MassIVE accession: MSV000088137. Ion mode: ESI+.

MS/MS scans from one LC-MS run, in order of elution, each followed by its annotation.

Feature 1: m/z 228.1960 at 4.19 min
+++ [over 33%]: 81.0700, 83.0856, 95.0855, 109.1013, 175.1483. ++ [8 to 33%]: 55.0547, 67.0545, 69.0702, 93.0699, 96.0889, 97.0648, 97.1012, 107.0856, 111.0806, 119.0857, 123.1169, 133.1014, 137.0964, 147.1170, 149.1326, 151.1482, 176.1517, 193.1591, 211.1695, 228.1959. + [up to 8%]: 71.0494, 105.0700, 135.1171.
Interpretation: Ion formula C13H26NO2+; adduct and structure open. Class: Fatty Acyls.
Peaks:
- 228.1959 C13H26NO2+ precursor
- 211.1695 C13H23O2+ loss of NH3
- 193.1591 C13H21O+ loss of H2O + NH3
- 175.1483 C13H19+ loss of 2 H2O + NH3
- 151.1482 C11H19+ loss of C2H7NO2
- 149.1326 C11H17+ loss of C2H9NO2
- 147.1170 C11H15+ loss of C2H11NO2
- 135.1171 C10H15+ loss of C3H11NO2
- 133.1014 C10H13+ loss of C3H13NO2
- 123.1169 C9H15+
- 119.0857 C9H11+
- 111.0806 C7H11O+
- 109.1013 C8H13+
- 107.0856 C8H11+
- 105.0700 C8H9+
- 97.1012 C7H13+
- 97.0648 C6H9O+
- 95.0855 C7H11+
- 93.0699 C7H9+
- 83.0856 C6H11+
- 81.0700 C6H9+
- 71.0494 C4H7O+
- 69.0702 C5H9+
- 67.0545 C5H7+
- 55.0547 C4H7+

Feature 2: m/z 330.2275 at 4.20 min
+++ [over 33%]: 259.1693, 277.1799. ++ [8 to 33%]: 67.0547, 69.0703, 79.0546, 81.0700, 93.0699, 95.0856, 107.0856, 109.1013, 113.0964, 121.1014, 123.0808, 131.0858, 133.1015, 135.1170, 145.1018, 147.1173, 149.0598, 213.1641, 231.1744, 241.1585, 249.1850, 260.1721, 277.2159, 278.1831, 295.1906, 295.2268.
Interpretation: Likely formula C17H28O5 ([M+NH4]+, ion C17H32NO5+).
Peaks:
- 295.1906 C17H27O4+ loss of H2O + NH3
- 277.1799 C17H25O3+ loss of 2 H2O + NH3
- 259.1693 C17H23O2+ loss of H9NO3
- 249.1850 C16H25O2+ loss of CH7NO3
- 241.1585 C17H21O+ loss of H11NO4
- 231.1744 C16H23O+ loss of CH9NO4
- 213.1641 C16H21+
- 149.0598 C9H9O2+
- 147.1173 C11H15+
- 145.1018 C11H13+
- 135.1170 C10H15+
- 133.1015 C10H13+
- 131.0858 C10H11+
- 123.0808 C8H11O+
- 121.1014 C9H13+
- 113.0964 C7H13O+
- 109.1013 C8H13+
- 107.0856 C8H11+
- 95.0856 C7H11+
- 93.0699 C7H9+
- 81.0700 C6H9+
- 79.0546 C6H7+
- 69.0703 C5H9+
- 67.0547 C5H7+

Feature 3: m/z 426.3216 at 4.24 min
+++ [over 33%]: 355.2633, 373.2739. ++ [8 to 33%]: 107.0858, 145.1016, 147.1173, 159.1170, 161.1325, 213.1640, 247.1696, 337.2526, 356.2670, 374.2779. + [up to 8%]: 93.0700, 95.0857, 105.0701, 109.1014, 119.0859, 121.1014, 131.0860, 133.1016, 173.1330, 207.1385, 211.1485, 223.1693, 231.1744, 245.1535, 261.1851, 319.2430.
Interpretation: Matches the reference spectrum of cholic acid. Formula C24H40O5, ion [M+NH4]+, structure C1C(O)CCC2(C)C1CC(O)C1C2CC(O)C2(C)C(C(C)CCC(=O)O)CCC12. A positional isomer or stereoisomer could give the same spectrum.
Peaks:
- 373.2739 C24H37O3+ loss of 2 H2O + NH3
- 355.2633 C24H35O2+ loss of H9NO3
- 337.2526 C24H33O+ loss of H11NO4
- 213.1640 C16H21+
- 173.1330 C13H17+
- 161.1325 C12H17+
- 159.1170 C12H15+
- 147.1173 C11H15+
- 145.1016 C11H13+
- 133.1016 C10H13+
- 131.0860 C10H11+
- 121.1014 C9H13+
- 119.0859 C9H11+
- 107.0858 C8H11+
- 105.0701 C8H9+
- 95.0857 C7H11+
- 93.0700 C7H9+

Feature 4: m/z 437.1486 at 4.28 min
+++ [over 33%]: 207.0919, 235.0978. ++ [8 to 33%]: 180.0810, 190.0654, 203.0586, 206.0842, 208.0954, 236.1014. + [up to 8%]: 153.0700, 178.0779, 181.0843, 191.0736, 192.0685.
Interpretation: [M+H]+, C22H21ClN6O2, C(CCC)c1nc(Cl)c(C(=O)O)n1Cc1ccc(-c2ccccc2-c2nn[nH]n2)cc1, Losartan carboxylic acid [level 2]. Compound class: Benzenoids / Benzene and substituted derivatives.
Peaks:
- 235.0978 C14H11N4+ (*Cc1ccc(-c2ccccc2-c2nn[nH]n2)cc1)
- 207.0919 C14H11N2+
- 206.0842 C14H10N2+•
- 203.0586 C8H12ClN2O2+ (*n1c(CCCC)nc(Cl)c1C(=O)O)
- 190.0654 C14H8N+
- 180.0810 C13H10N+
- 153.0700 C12H9+

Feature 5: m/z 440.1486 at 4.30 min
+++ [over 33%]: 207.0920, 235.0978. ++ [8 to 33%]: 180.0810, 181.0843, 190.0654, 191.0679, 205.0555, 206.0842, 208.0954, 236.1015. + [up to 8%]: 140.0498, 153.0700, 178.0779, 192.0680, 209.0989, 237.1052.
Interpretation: No confident match or formula.

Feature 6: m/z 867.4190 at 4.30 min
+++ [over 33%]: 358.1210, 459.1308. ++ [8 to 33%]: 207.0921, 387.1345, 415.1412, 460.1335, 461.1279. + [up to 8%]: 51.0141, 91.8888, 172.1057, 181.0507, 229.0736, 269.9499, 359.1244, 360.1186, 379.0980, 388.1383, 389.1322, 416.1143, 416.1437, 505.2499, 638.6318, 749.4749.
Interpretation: No annotation.

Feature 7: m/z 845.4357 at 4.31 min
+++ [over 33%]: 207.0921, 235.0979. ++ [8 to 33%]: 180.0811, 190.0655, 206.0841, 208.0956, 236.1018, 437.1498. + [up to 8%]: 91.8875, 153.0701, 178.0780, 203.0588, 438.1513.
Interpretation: Not annotated.

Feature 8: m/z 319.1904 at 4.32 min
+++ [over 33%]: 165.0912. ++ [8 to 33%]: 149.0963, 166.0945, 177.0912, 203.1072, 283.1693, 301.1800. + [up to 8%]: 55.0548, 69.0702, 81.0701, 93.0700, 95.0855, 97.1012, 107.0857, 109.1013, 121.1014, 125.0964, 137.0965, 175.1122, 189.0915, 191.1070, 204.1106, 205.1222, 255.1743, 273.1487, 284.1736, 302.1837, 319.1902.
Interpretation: Ion formula C19H27O4+; adduct and structure open.
Peaks:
- 319.1902 C19H27O4+ precursor
- 301.1800 C19H25O3+ loss of H2O
- 283.1693 C19H23O2+ loss of 2 H2O
- 203.1072 C13H15O2+
- 191.1070 C12H15O2+
- 189.0915 C12H13O2+
- 177.0912 C11H13O2+
- 165.0912 C10H13O2+
- 149.0963 C10H13O+
- 137.0965 C9H13O+
- 125.0964 C8H13O+
- 107.0857 C8H11+
- 97.1012 C7H13+
- 93.0700 C7H9+

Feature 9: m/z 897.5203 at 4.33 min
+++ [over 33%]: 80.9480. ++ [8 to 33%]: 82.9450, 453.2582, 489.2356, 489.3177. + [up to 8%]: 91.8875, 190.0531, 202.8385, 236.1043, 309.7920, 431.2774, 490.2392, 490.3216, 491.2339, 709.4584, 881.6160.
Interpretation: No annotation.

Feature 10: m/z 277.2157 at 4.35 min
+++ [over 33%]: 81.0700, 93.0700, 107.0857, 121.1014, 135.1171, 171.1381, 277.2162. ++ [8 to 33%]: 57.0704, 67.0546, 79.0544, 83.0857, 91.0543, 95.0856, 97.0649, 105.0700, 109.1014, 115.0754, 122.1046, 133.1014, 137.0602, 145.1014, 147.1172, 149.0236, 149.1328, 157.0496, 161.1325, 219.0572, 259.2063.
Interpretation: Ion formula C18H29O2+; adduct and structure open.
Peaks:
- 277.2162 C18H29O2+ precursor
- 259.2063 C18H27O+ loss of H2O
- 171.1381 C10H19O2+
- 161.1325 C12H17+
- 149.1328 C11H17+
- 147.1172 C11H15+
- 145.1014 C11H13+
- 137.0602 C8H9O2+
- 135.1171 C10H15+
- 133.1014 C10H13+
- 121.1014 C9H13+
- 115.0754 C6H11O2+
- 109.1014 C8H13+
- 107.0857 C8H11+
- 105.0700 C8H9+
- 97.0649 C6H9O+
- 95.0856 C7H11+
- 93.0700 C7H9+
- 91.0543 C7H7+
- 83.0857 C6H11+
- 81.0700 C6H9+
- 79.0544 C6H7+
- 67.0546 C5H7+
- 57.0704 C4H9+

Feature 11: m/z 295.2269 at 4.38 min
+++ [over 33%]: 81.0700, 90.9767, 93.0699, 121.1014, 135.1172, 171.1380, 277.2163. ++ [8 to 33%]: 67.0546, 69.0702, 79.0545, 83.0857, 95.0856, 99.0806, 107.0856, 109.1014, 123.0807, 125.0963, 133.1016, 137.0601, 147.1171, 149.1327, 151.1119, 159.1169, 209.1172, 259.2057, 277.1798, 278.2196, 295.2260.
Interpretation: Ion formula C18H31O3+; adduct and structure open.
Peaks:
- 295.2260 C18H31O3+ precursor
- 277.2163 C18H29O2+ loss of H2O
- 259.2057 C18H27O+ loss of 2 H2O
- 209.1172 C12H17O3+ loss of C6H14
- 171.1380 C10H19O2+
- 159.1169 C12H15+
- 151.1119 C10H15O+
- 149.1327 C11H17+
- 147.1171 C11H15+
- 137.0601 C8H9O2+
- 135.1172 C10H15+
- 133.1016 C10H13+
- 125.0963 C8H13O+
- 123.0807 C8H11O+
- 121.1014 C9H13+
- 109.1014 C8H13+
- 107.0856 C8H11+
- 99.0806 C6H11O+
- 95.0856 C7H11+
- 93.0699 C7H9+
- 83.0857 C6H11+
- 81.0700 C6H9+
- 79.0545 C6H7+
- 69.0702 C5H9+
- 67.0546 C5H7+

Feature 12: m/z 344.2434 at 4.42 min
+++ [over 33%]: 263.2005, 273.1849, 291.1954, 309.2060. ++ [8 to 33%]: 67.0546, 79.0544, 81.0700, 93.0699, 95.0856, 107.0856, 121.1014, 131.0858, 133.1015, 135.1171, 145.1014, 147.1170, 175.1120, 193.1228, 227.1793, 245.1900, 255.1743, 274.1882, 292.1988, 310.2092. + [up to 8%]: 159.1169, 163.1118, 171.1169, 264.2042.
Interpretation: Likely formula C18H30O5 ([M+NH4]+, ion C18H34NO5+).
Peaks:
- 309.2060 C18H29O4+ loss of H2O + NH3
- 291.1954 C18H27O3+ loss of 2 H2O + NH3
- 273.1849 C18H25O2+ loss of H9NO3
- 263.2005 C17H27O2+ loss of CH7NO3
- 255.1743 C18H23O+ loss of H11NO4
- 245.1900 C17H25O+ loss of CH9NO4
- 227.1793 C17H23+
- 175.1120 C12H15O+
- 171.1169 C13H15+
- 163.1118 C11H15O+
- 159.1169 C12H15+
- 147.1170 C11H15+
- 145.1014 C11H13+
- 135.1171 C10H15+
- 133.1015 C10H13+
- 131.0858 C10H11+
- 121.1014 C9H13+
- 107.0856 C8H11+
- 95.0856 C7H11+
- 93.0699 C7H9+
- 81.0700 C6H9+
- 79.0544 C6H7+
- 67.0546 C5H7+

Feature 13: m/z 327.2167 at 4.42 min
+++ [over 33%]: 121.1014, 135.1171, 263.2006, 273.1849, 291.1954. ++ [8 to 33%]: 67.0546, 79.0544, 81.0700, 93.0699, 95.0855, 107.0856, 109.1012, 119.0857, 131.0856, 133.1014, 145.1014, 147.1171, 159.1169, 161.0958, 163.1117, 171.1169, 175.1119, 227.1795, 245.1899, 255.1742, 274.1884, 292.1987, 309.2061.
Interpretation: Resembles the [M+H-H2O]+ spectrum of FA 18:2;O3 (m/z 311.2217); the precursor differs by +O. Ion formula C18H31O5+. Reads as an extra oxygen (hydroxylated or oxidized form). Treat the relationship as a lead only.
Peaks:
- 309.2061 C18H29O4+ loss of H2O
- 291.1954 C18H27O3+ loss of 2 H2O
- 273.1849 C18H25O2+ loss of 3 H2O
- 255.1742 C18H23O+ loss of H8O4
- 245.1899 C17H25O+ loss of CH6O4
- 175.1119 C12H15O+
- 171.1169 C13H15+
- 163.1117 C11H15O+
- 161.0958 C11H13O+
- 159.1169 C12H15+
- 147.1171 C11H15+
- 145.1014 C11H13+
- 135.1171 C10H15+
- 133.1014 C10H13+
- 131.0856 C10H11+
- 121.1014 C9H13+
- 119.0857 C9H11+
- 109.1012 C8H13+
- 107.0856 C8H11+
- 95.0855 C7H11+
- 93.0699 C7H9+
- 81.0700 C6H9+
- 79.0544 C6H7+
- 67.0546 C5H7+

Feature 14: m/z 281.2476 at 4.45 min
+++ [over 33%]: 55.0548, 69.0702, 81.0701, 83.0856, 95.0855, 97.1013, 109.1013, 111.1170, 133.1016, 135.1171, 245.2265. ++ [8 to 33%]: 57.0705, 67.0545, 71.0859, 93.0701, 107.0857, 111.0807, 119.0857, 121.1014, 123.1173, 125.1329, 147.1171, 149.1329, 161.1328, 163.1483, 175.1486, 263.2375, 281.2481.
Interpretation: Ion formula C18H33O2+; adduct and structure open. Class: Fatty Acyls.
Peaks:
- 281.2481 C18H33O2+ precursor
- 263.2375 C18H31O+ loss of H2O
- 245.2265 C18H29+ loss of 2 H2O
- 163.1483 C12H19+
- 149.1329 C11H17+
- 147.1171 C11H15+
- 135.1171 C10H15+
- 133.1016 C10H13+
- 125.1329 C9H17+
- 123.1173 C9H15+
- 121.1014 C9H13+
- 119.0857 C9H11+
- 111.1170 C8H15+
- 111.0807 C7H11O+
- 109.1013 C8H13+
- 107.0857 C8H11+
- 97.1013 C7H13+
- 95.0855 C7H11+
- 93.0701 C7H9+
- 83.0856 C6H11+
- 81.0701 C6H9+
- 71.0859 C5H11+
- 69.0702 C5H9+
- 67.0545 C5H7+
- 57.0705 C4H9+
- 55.0548 C4H7+

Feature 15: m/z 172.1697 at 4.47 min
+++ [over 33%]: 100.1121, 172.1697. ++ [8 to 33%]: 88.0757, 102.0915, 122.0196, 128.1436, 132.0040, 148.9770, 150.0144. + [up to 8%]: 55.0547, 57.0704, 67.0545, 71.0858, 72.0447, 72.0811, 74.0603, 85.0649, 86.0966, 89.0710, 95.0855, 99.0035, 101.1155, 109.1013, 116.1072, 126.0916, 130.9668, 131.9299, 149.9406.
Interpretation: Likely formula C10H21NO ([M+H]+, ion C10H22NO+).
Peaks:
- 172.1697 C10H22NO+ precursor
- 128.1436 C8H18N+ loss of C2H4O
- 116.1072 C6H14NO+ loss of C4H8
- 109.1013 C8H13+ loss of C2H9NO
- 102.0915 C5H12NO+ loss of C5H10
- 100.1121 C6H14N+ loss of C4H8O
- 95.0855 C7H11+ loss of C3H11NO
- 88.0757 C4H10NO+ loss of C6H12
- 86.0966 C5H12N+ loss of C5H10O
- 85.0649 C5H9O+ loss of C5H13N
- 74.0603 C3H8NO+ loss of C7H14
- 72.0811 C4H10N+
- 72.0447 C3H6NO+
- 71.0858 C5H11+
- 67.0545 C5H7+
- 57.0704 C4H9+
- 55.0547 C4H7+
Possible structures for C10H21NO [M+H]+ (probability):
- N,N-Dimethyloctanamide, CCCCCCCC(=O)N(C)C (8%)
- N-pentylpentanamide, CCCCCNC(=O)CCCC (5%)
- Decanamide, CCCCCCCCCC(N)=O (5%)
- not listed (82%)

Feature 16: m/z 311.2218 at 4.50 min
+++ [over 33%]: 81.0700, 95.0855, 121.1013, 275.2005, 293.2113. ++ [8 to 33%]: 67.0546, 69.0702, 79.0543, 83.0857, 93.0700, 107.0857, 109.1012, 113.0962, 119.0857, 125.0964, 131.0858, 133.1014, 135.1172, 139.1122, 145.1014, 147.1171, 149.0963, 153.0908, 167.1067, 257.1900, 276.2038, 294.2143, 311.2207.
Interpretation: Ion formula C18H31O4+; adduct and structure open.
Peaks:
- 311.2207 C18H31O4+ precursor
- 293.2113 C18H29O3+ loss of H2O
- 275.2005 C18H27O2+ loss of 2 H2O
- 257.1900 C18H25O+ loss of 3 H2O
- 167.1067 C10H15O2+
- 153.0908 C9H13O2+
- 149.0963 C10H13O+
- 147.1171 C11H15+
- 145.1014 C11H13+
- 139.1122 C9H15O+
- 135.1172 C10H15+
- 133.1014 C10H13+
- 131.0858 C10H11+
- 125.0964 C8H13O+
- 121.1013 C9H13+
- 119.0857 C9H11+
- 113.0962 C7H13O+
- 109.1012 C8H13+
- 107.0857 C8H11+
- 95.0855 C7H11+
- 93.0700 C7H9+
- 83.0857 C6H11+
- 81.0700 C6H9+
- 79.0543 C6H7+
- 69.0702 C5H9+
- 67.0546 C5H7+

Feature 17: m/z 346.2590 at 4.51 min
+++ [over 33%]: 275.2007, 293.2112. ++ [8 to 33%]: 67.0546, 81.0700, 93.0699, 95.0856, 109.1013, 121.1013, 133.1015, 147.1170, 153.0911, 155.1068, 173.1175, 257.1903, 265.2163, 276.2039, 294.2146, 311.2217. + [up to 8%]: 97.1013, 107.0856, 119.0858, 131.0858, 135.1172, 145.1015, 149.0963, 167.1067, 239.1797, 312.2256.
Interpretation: Likely formula C18H32O5 ([M+NH4]+, ion C18H36NO5+).
Peaks:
- 311.2217 C18H31O4+ loss of H2O + NH3
- 293.2112 C18H29O3+ loss of 2 H2O + NH3
- 275.2007 C18H27O2+ loss of H9NO3
- 265.2163 C17H29O2+ loss of CH7NO3
- 257.1903 C18H25O+ loss of H11NO4
- 173.1175 C9H17O3+
- 167.1067 C10H15O2+
- 155.1068 C9H15O2+
- 153.0911 C9H13O2+
- 149.0963 C10H13O+
- 147.1170 C11H15+
- 145.1015 C11H13+
- 135.1172 C10H15+
- 133.1015 C10H13+
- 131.0858 C10H11+
- 121.1013 C9H13+
- 119.0858 C9H11+
- 109.1013 C8H13+
- 107.0856 C8H11+
- 97.1013 C7H13+
- 95.0856 C7H11+
- 93.0699 C7H9+
- 81.0700 C6H9+
- 67.0546 C5H7+

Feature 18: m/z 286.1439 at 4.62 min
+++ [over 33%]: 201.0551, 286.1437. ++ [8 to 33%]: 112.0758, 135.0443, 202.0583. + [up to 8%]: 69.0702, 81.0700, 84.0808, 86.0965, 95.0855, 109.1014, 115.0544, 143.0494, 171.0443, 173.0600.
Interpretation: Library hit: Piperine; C17H19NO3; [M+H]+; C1Oc2ccc(C=CC=CC(=O)N3CCCCC3)cc2O1.
Peaks:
- 286.1437 C17H20NO3+ precursor
- 201.0551 C12H9O3+ (*C(=O)C=CC=Cc1ccc2c(c1)OCO2)
- 173.0600 C11H9O2+ (*C=CC=Cc1ccc2c(c1)OCO2)
- 171.0443 C11H7O2+
- 143.0494 C10H7O+
- 135.0443 C8H7O2+
- 115.0544 C9H7+
- 112.0758 C6H10NO+ (*C(=O)N1CCCCC1)
- 86.0965 C5H12N+ (*N1CCCCC1)
- 84.0808 C5H10N+ tetrahydropyridinium (piperidine type)
- 69.0702 C5H9+

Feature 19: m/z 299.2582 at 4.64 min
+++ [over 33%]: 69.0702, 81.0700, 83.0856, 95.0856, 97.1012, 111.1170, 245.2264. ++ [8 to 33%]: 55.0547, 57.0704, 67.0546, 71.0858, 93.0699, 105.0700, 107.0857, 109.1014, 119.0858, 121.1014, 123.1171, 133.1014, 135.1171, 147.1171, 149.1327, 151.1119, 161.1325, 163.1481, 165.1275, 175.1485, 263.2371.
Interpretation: Ion formula C18H35O3+; adduct and structure open.
Peaks:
- 263.2371 C18H31O+ loss of 2 H2O
- 245.2264 C18H29+ loss of 3 H2O
- 163.1481 C12H19+
- 161.1325 C12H17+
- 151.1119 C10H15O+
- 149.1327 C11H17+
- 147.1171 C11H15+
- 135.1171 C10H15+
- 133.1014 C10H13+
- 123.1171 C9H15+
- 121.1014 C9H13+
- 119.0858 C9H11+
- 111.1170 C8H15+
- 109.1014 C8H13+
- 107.0857 C8H11+
- 105.0700 C8H9+
- 97.1012 C7H13+
- 95.0856 C7H11+
- 93.0699 C7H9+
- 83.0856 C6H11+
- 81.0700 C6H9+
- 71.0858 C5H11+
- 69.0702 C5H9+
- 67.0546 C5H7+
- 57.0704 C4H9+
- 55.0547 C4H7+

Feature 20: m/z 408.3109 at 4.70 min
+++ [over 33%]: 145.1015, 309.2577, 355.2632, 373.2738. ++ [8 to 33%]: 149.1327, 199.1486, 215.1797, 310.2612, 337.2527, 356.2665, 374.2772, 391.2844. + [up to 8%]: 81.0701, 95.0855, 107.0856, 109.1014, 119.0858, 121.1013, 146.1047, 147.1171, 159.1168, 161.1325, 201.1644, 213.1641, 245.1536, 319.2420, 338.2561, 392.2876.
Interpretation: Formula C24H38O4, ion [M+NH4]+. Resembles 12-Ketolithocholic acid (CC(CCC(=O)O)C1CCC2C3CCC4CC(O)CCC4(C)C3CC(=O)C12C) but not peak for peak; possibly an isomer. (Lipids and lipid-like molecules > Steroids and steroid derivatives).
Peaks:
- 391.2844 C24H39O4+ loss of NH3
- 373.2738 C24H37O3+ loss of H2O + NH3
- 355.2632 C24H35O2+ loss of 2 H2O + NH3
- 337.2527 C24H33O+ loss of H9NO3
- 309.2577 C23H33+ loss of CH9NO4
- 215.1797 C16H23+
- 213.1641 C16H21+
- 201.1644 C15H21+
- 199.1486 C15H19+
- 161.1325 C12H17+
- 159.1168 C12H15+
- 149.1327 C11H17+
- 147.1171 C11H15+
- 145.1015 C11H13+
- 121.1013 C9H13+
- 119.0858 C9H11+
- 109.1014 C8H13+
- 107.0856 C8H11+
- 95.0855 C7H11+
- 81.0701 C6H9+

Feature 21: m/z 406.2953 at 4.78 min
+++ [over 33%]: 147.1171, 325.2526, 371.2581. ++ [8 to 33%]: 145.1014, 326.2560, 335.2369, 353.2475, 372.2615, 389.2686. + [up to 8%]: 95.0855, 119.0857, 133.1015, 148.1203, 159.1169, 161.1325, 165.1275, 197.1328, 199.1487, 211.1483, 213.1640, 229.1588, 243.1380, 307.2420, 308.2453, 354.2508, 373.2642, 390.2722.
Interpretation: Ion formula C24H40NO4+; adduct and structure open.
Peaks:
- 389.2686 C24H37O4+ loss of NH3
- 371.2581 C24H35O3+ loss of H2O + NH3
- 353.2475 C24H33O2+ loss of 2 H2O + NH3
- 335.2369 C24H31O+ loss of H9NO3
- 325.2526 C23H33O+ loss of CH7NO3
- 307.2420 C23H31+ loss of CH9NO4
- 213.1640 C16H21+
- 165.1275 C11H17O+
- 161.1325 C12H17+
- 147.1171 C11H15+
- 145.1014 C11H13+

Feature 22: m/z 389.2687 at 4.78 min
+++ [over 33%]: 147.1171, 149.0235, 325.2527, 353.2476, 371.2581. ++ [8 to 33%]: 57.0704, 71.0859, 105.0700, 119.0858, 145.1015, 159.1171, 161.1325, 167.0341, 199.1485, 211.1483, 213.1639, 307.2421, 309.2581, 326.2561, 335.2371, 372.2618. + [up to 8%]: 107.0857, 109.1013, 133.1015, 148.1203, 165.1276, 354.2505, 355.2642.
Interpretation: Ion formula C24H37O4+; adduct and structure open. Class: Steroids and steroid derivatives.
Peaks:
- 371.2581 C24H35O3+ loss of H2O
- 353.2476 C24H33O2+ loss of 2 H2O
- 335.2371 C24H31O+ loss of 3 H2O
- 325.2527 C23H33O+ loss of CH2O2 + H2O
- 309.2581 C23H33+ loss of CH4O4
- 307.2421 C23H31+ loss of CH6O4
- 213.1639 C16H21+
- 211.1483 C16H19+
- 199.1485 C15H19+
- 167.0341 C8H7O4+
- 165.1276 C11H17O+
- 161.1325 C12H17+
- 159.1171 C12H15+
- 149.0235 C8H5O3+
- 147.1171 C11H15+
- 145.1015 C11H13+
- 133.1015 C10H13+
- 119.0858 C9H11+
- 109.1013 C8H13+
- 107.0857 C8H11+
- 105.0700 C8H9+
- 71.0859 C5H11+
- 57.0704 C4H9+
